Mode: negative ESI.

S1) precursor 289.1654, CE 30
(113.0614,21) C6H9O2-,
(87.0082,16) C3H3O3-,
(59.0138,100) C2H3O2-
Which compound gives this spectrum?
Ion formula C14H25O6-; adduct and structure open. Observed at 1.9 min.

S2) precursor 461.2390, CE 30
(402.2813,14),
(361.0465,15),
(235.9306,14),
(215.0259,15),
(164.1421,16),
(113.0603,17) C6H9O2-,
(111.0449,17) C6H7O2-,
(108.9417,15),
(99.0450,19) C5H7O2-,
(97.0662,29) C6H9O-,
(59.0138,100) C2H3O2-
Which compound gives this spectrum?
Ion formula C22H37O10-; adduct and structure open. Observed at 2.1 min.

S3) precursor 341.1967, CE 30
(192.7740,42),
(129.9364,44),
(87.0087,67) C3H3O3-,
(59.0139,100) C2H3O2-
What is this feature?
Ion formula C18H29O6-; adduct and structure open. Observed at 2.1 min.

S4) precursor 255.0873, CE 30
(173.0461,52) C7H9O5-,
(147.9391,49),
(87.0087,100) C3H3O3-
Identity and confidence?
Ion formula C12H15O6-; adduct and structure open. Observed at 2.0 min.

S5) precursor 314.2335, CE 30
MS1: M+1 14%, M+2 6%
(303.9885,4),
(216.2717,4),
(91.0222,6),
(59.0138,100) C2H3O2-,
(56.9522,4)
Best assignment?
Ion formula C17H32NO4-; adduct and structure open. Observed at 1.7 min.

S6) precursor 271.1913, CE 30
(271.1927,100) precursor,
(87.0087,88) C3H3O3-,
(73.0298,48) C3H5O2-,
(66.0202,42),
(59.0136,50) C2H3O2-
Best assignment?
Ion formula C15H27O4-; adduct and structure open. Observed at 1.6 min.

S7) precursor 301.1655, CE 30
(301.1667,23) precursor,
(274.7266,14),
(87.0090,25) C3H3O3-,
(59.0138,100) C2H3O2-,
(57.0345,21) C3H5O-
Annotation?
Ion formula C15H25O6-; adduct and structure open. Observed at 1.8 min.

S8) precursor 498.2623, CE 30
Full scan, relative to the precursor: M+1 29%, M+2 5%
(498.2614,5) precursor,
(302.2207,4),
(301.2172,100) C20H29O2-,
(257.2274,22) C19H29-,
(223.1704,1),
(214.0485,8) C5H13NO6P-,
(203.1804,4) C15H23-,
(196.0374,4),
(140.0116,2),
(78.9588,1),
(61.9882,5),
(59.0138,3)
Which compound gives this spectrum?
Level 3: LPE 20:5 | C25H42NO7P | [M-H]-. Observed at 1.8 min.

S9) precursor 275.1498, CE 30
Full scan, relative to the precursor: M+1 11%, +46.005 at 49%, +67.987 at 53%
(275.1502,100) precursor,
(237.0126,30),
(108.9782,26) CHO6-,
(99.0452,32) C5H7O2-,
(59.0139,71) C2H3O2-
Best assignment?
Ion formula C13H23O6-; adduct and structure open. Observed at 1.7 min.

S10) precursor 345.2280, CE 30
(109.0136,14) C2H5O5-,
(87.0090,28) C3H3O3-,
(59.0138,100) C2H3O2-,
(57.0343,13) C3H5O-
What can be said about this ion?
Ion formula C18H33O6-; adduct and structure open. Observed at 1.9 min.

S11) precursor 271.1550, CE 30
(213.1505,71) C12H21O3-,
(183.1026,83) C10H15O3-,
(97.0665,62) C6H9O-,
(87.0088,83) C3H3O3-,
(59.0140,100) C2H3O2-
What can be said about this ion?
Ion formula C14H23O5-; adduct and structure open. Observed at 1.7 min.

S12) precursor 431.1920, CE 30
(341.2523,18),
(165.8240,19),
(143.0722,27) C7H11O3-,
(121.0553,19),
(97.0658,27) C6H9O-,
(87.0093,37) C3H3O3-,
(59.0138,100) C2H3O2-,
(57.0351,22) C3H5O-
What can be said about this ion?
Ion formula C20H31O10-; adduct and structure open. Observed at 1.9 min.

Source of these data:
Organism or sample type: Caenorhabditis elegans
Acquired on: Thermo Orbitrap ID-X Tribrid
Medium: NGM plates with OP50, 51 mM NaCl
Material: whole worms (day 1 adults)
Method: negative mode lipidomics, C18
Genotype: osm-8(dr170) mutant
Time: day 1 adult
Sample: sample source: C.Elegans tissue
Title: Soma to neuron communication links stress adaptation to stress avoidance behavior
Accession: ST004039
